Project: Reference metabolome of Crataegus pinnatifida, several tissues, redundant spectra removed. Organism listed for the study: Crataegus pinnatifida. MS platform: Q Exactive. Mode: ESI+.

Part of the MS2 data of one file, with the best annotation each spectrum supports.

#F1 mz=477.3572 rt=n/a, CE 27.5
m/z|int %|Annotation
459.345|29|
399.325|15|C27H43O2+ (C2H6O3 lost)
235.096|15|C13H15O4+
203.106|23|C13H15O2+
183.065|24|C9H11O4+
159.116|12|C12H15+
137.060|80|C8H9O2+
127.039|33|C6H7O3+
125.060|16|C7H9O2+
123.117|17|C9H15+
121.101|21|C9H13+
119.085|14|C9H11+
109.101|35|C8H13+
109.065|17|C7H9O+
107.086|23|C8H11+
105.070|16|C8H9+
99.044|15|C5H7O2+
97.101|14|C7H13+
95.086|65|C7H11+
93.070|27|C7H9+
83.086|28|C6H11+
81.070|100|C6H9+
79.055|23|C6H7+
71.050|12|C4H7O+
69.071|63|C5H9+
67.055|32|C5H7+
57.071|17|C4H9+
55.055|45|C4H7+
Result: Composition C29H49O5+; not identified further.

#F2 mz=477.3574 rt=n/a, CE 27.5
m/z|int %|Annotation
459.345|37|
183.065|14|C9H11O4+
155.071|10|C8H11O3+
149.132|10|C11H17+
147.117|10|C11H15+
145.101|11|C11H13+
137.060|67|C8H9O2+
135.116|28|C10H15+
133.101|12|C10H13+
131.085|10|C10H11+
127.039|33|C6H7O3+
125.060|10|C7H9O2+
123.117|15|C9H15+
121.101|29|C9H13+
119.086|27|C9H11+
109.101|50|C8H13+
107.086|39|C8H11+
105.070|27|C8H9+
95.086|79|C7H11+
93.070|37|C7H9+
83.086|37|C6H11+
81.070|100|C6H9+
79.055|16|C6H7+
71.086|11|C5H11+
69.070|70|C5H9+
67.055|34|C5H7+
57.071|12|C4H9+
55.055|38|C4H7+
Result: Composition C29H49O5+; not identified further.

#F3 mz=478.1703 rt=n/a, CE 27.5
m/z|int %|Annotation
478.169|37|C23H28NO10+ (precursor)
460.160|10|C23H26NO9+ (H2O lost)
332.133|5|
252.101|4|C16H14NO2+
222.084|5|
221.080|4|C12H13O4+
177.054|7|C10H9O3+
170.081|26|C8H12NO3+
152.070|69|C8H10NO2+
149.096|3|
147.044|100|C9H7O2+
145.028|6|C9H5O2+
137.060|13|C8H9O2+
134.060|29|C8H8NO+
124.076|31|C7H10NO+
123.068|6|
119.049|27|C8H7O+
108.081|14|C7H10N+
106.065|50|C7H8N+
96.081|7|C6H10N+
92.050|7|C6H6N+
91.055|12|C7H7+
85.029|5|C4H5O2+
81.034|6|C5H5O+
79.055|7|C6H7+
69.034|5|C4H5O+
Result: Composition C23H28NO10+; not identified further.

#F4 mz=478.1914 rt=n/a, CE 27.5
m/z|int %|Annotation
245.101|15|C11H17O6+
193.049|19|C10H9O4+
181.085|13|C10H13O3+
163.075|7|C10H11O2+
163.060|6|C6H11O5+
163.039|8|C9H7O3+
147.044|6|C9H7O2+
145.049|35|C6H9O4+
137.060|63|C8H9O2+
127.039|31|C6H7O3+
119.049|16|C8H7O+
109.029|22|C6H5O2+
107.049|19|C7H7O+
101.060|17|C5H9O2+
99.044|8|C5H7O2+
97.029|62|C5H5O2+
91.055|16|C7H7+
87.044|7|C4H7O2+
85.029|100|C4H5O2+
83.050|24|C5H7O+
81.034|20|C5H5O+
71.050|7|C4H7O+
69.034|35|C4H5O+
61.029|10|C2H5O2+
59.050|26|C3H7O+
57.034|10|C3H5O+
55.055|23|C4H7+
53.039|9|C4H5+
Result: Composition C20H32NO12+; not identified further.

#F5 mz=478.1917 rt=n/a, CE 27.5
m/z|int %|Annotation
339.107|7|
321.096|3|
177.054|100|C10H9O3+
149.059|8|C9H9O2+
145.028|66|C9H5O2+
117.034|18|C8H5O+
89.039|3|
85.029|4|
81.034|5|C5H5O+
69.034|3|
Result: Likely formula C20H28O12 ([M+NH4]+, ion C20H32NO12+).
Candidates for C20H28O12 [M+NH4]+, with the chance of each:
COc1cc(C=CC(=O)OCC2OC(OCC(O)C(O)CO)C(O)C(O)C2O)ccc1O (in silico), p=0.19
something else, p=0.81

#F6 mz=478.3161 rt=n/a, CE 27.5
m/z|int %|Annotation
279.231|31|C18H31O2+
261.220|6|
243.210|3|
179.143|3|
165.054|8|C9H9O3+
161.132|6|C12H17+
147.117|4|
147.044|100|C9H7O2+
135.117|9|C10H15+
133.101|4|
123.117|6|C9H15+
121.101|13|C9H13+
119.085|4|C9H11+
119.049|27|C8H7O+
109.101|13|C8H13+
107.086|8|C8H11+
105.070|4|C8H9+
97.101|4|C7H13+
95.086|33|C7H11+
93.070|12|C7H9+
91.055|11|C7H7+
83.086|7|C6H11+
81.070|34|C6H9+
79.055|9|C6H7+
69.071|7|C5H9+
67.055|23|C5H7+
55.055|7|C4H7+
Result: Likely formula C27H40O6 ([M+NH4]+, ion C27H44NO6+).

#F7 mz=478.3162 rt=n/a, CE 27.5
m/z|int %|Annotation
147.044|100|C9H7O2+
119.049|33|C8H7O+
95.086|4|
91.055|10|C7H7+
Result: Composition C27H44NO6+; not identified further.

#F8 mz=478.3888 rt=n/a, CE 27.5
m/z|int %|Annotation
461.362|79|C29H49O4+ (NH3 lost)
443.349|47|
419.350|15|
401.341|77|C27H45O2+ (C2H7NO2 lost)
383.330|20|C27H43O+ (C2H9NO3 lost)
335.329|15|
205.123|14|C13H17O2+
187.111|20|C13H15O+
173.096|62|C12H13O+
159.117|18|C12H15+
151.076|20|C9H11O2+
137.060|90|C8H9O2+
131.086|13|C10H11+
127.039|40|C6H7O3+
123.117|18|C9H15+
121.101|13|C9H13+
109.065|14|C7H9O+
95.086|52|C7H11+
93.070|19|C7H9+
92.092|24|
91.055|14|C7H7+
85.102|23|C6H13+
83.086|23|C6H11+
81.070|100|C6H9+
71.086|45|C5H11+
69.070|73|C5H9+
57.071|74|C4H9+
55.055|41|C4H7+
Result: Composition C29H52NO4+; not identified further.

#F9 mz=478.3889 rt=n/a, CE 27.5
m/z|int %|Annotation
443.352|100|C29H47O3+ (H2O + NH3 lost)
425.342|23|C29H45O2+ (2 H2O + NH3 lost)
407.331|42|C29H43O+ (H9NO3 lost)
389.320|23|C29H41+ (H11NO4 lost)
269.226|23|
203.179|30|C15H23+
201.164|33|C15H21+
187.147|17|C14H19+
161.132|18|C12H17+
159.117|22|C12H15+
151.112|16|C10H15O+
147.117|23|C11H15+
145.101|18|C11H13+
135.117|27|C10H15+
133.101|51|C10H13+
121.101|35|C9H13+
119.086|40|C9H11+
111.081|19|C7H11O+
109.101|20|C8H13+
107.086|44|C8H11+
105.070|31|C8H9+
95.086|60|C7H11+
93.070|52|C7H9+
91.054|17|C7H7+
81.070|24|C6H9+
69.071|20|C5H9+
67.055|18|C5H7+
55.055|16|C4H7+
Result: Composition C29H52NO4+; not identified further.

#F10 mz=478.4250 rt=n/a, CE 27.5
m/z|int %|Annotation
425.379|14|C30H49O+ (2 H2O + NH3 lost)
361.310|28|C24H41O2+
343.299|23|
207.174|13|C14H23O+
203.179|14|C15H23+
191.179|17|C14H23+
189.163|19|C14H21+
163.148|13|C12H19+
161.132|16|C12H17+
149.132|12|C11H17+
147.117|17|C11H15+
147.044|100|C9H7O2+
135.117|30|C10H15+
133.101|18|C10H13+
123.117|17|C9H15+
121.101|27|C9H13+
119.086|22|C9H11+
119.049|28|C8H7O+
109.101|59|C8H13+
107.086|35|C8H11+
105.070|12|C8H9+
95.086|53|C7H11+
93.070|21|C7H9+
83.086|52|C6H11+
81.070|36|C6H9+
69.071|13|C5H9+
67.055|23|C5H7+
55.055|19|C4H7+
Result: Likely formula C30H52O3 ([M+NH4]+, ion C30H56NO3+).
Candidates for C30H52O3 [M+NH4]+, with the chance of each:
Protopanaxadiol, CC(C)=CCCC(C)(O)C1CCC2(C)C1C(O)CC1C3(C)CCC(O)C(C)(C)C3CCC12C, p=0.16
Cycloartane-3,24,25-triol, CC(CCC(O)C(C)(C)O)C1CCC2(C)C3CCC4C(C)(C)C(O)CCC45CC35CCC12C, p=0.06
CC(=CCCC=C(C)CCC1C2(C)CCC(O2)C1(C)C)CCC=C(C)CCC(O)C(C)(C)O, p=0.04
Panaxadiol, CC1(C)CCCC(C)(C2CCC3(C)C2C(O)CC2C4(C)CCC(O)C(C)(C)C4CCC23C)O1, p=0.04
something else, p=0.70

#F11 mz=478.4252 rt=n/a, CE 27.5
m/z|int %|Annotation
361.309|60|C24H41O2+
343.299|34|
325.287|12|
207.174|13|C14H23O+
203.180|9|C15H23+
191.179|15|C14H23+
189.164|17|C14H21+
163.148|12|C12H19+
161.132|12|C12H17+
149.133|12|C11H17+
147.117|16|C11H15+
135.117|28|C10H15+
133.101|19|C10H13+
123.117|19|C9H15+
121.101|30|C9H13+
119.086|20|C9H11+
113.096|14|C7H13O+
109.101|51|C8H13+
107.086|33|C8H11+
105.070|12|C8H9+
95.086|51|C7H11+
93.070|23|C7H9+
83.086|100|C6H11+
81.070|27|C6H9+
71.050|13|C4H7O+
69.070|12|C5H9+
67.055|16|C5H7+
55.055|33|C4H7+
Result: Likely formula C30H52O3 ([M+NH4]+, ion C30H56NO3+). Likely class: Prenol lipids.
Candidates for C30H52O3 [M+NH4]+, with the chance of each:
Protopanaxadiol, CC(C)=CCCC(C)(O)C1CCC2(C)C1C(O)CC1C3(C)CCC(O)C(C)(C)C3CCC12C, p=0.16
Cycloartane-3,24,25-triol, CC(CCC(O)C(C)(C)O)C1CCC2(C)C3CCC4C(C)(C)C(O)CCC45CC35CCC12C, p=0.06
CC(=CCCC=C(C)CCC1C2(C)CCC(O2)C1(C)C)CCC=C(C)CCC(O)C(C)(C)O, p=0.04
Panaxadiol, CC1(C)CCCC(C)(C2CCC3(C)C2C(O)CC2C4(C)CCC(O)C(C)(C)C4CCC23C)O1, p=0.04
something else, p=0.70

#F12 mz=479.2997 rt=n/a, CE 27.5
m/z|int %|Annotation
479.299|44|C27H43O7+ (precursor)
317.247|31|C21H33O2+
299.236|80|C21H31O+
281.226|31|C21H29+
173.132|10|C13H17+
159.117|11|C12H15+
145.101|10|C11H13+
145.049|10|C6H9O4+
133.101|15|C10H13+
127.039|14|C6H7O3+
123.080|19|C8H11O+
121.101|17|C9H13+
119.086|17|C9H11+
109.101|15|C8H13+
109.065|85|C7H9O+
107.086|17|C8H11+
105.070|16|C8H9+
97.065|100|C6H9O+
97.029|26|C5H5O2+
95.086|22|C7H11+
93.070|16|C7H9+
85.029|68|C4H5O2+
83.050|11|C5H7O+
81.070|25|C6H9+
81.034|11|C5H5O+
79.055|14|C6H7+
69.034|25|C4H5O+
61.029|11|C2H5O2+
Result: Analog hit: testosterone glucoside | CC12CCC(=O)C=C1CCC1C2CCC2(C)C(OC3OC(CO)C(O)C(O)C3O)CCC12 | [M+H]+ | delta +28.0313 | +C2H4. So [M+H]+ of C27H42O7. Treat the relationship as a lead only.
